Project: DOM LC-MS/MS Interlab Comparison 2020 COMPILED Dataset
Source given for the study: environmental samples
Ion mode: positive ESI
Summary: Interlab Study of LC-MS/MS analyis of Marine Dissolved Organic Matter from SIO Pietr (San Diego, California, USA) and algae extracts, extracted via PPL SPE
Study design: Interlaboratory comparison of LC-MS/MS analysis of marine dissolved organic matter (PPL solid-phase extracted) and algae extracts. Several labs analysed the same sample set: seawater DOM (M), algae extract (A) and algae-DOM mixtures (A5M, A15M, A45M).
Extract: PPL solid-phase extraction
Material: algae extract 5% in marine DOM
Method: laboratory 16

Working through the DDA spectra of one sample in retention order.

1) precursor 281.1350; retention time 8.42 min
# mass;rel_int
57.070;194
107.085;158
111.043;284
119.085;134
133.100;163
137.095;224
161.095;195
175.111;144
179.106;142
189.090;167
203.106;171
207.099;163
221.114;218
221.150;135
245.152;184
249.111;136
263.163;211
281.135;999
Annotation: Likely formula C13H22O5 ([M+Na]+, ion C13H22NaO5+). Another ion of the same compound would help confirm this.

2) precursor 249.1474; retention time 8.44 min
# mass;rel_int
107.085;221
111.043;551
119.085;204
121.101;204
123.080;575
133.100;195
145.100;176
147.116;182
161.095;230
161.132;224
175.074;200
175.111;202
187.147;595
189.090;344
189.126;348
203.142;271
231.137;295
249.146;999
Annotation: Composition C15H21O3+; not identified further.

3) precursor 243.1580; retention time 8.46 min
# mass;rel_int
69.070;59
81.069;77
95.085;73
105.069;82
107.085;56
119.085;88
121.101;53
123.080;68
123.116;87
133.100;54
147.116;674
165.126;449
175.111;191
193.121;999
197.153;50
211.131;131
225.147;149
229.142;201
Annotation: Assigned ions: 193.121 C12H17O2+, 147.116 C11H15+. Composition C13H23O4+; not identified further.

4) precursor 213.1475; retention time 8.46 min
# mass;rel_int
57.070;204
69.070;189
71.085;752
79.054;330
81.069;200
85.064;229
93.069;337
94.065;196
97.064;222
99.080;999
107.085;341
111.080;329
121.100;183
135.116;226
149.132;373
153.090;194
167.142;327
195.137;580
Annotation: Composition C12H21O3+; not identified further. Possibly formed in the source.

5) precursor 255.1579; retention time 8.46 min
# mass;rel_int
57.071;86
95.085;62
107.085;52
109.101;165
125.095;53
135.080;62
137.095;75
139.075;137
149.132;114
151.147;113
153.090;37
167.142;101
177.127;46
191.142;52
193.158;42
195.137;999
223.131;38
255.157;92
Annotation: Fragment formulas: 195.137 C12H19O2+, 167.142 C11H19O+, 151.147 C11H19+, 149.132 C11H17+, 139.075 C8H11O2+, 109.101 C8H13+. Composition C14H23O4+; not identified further.
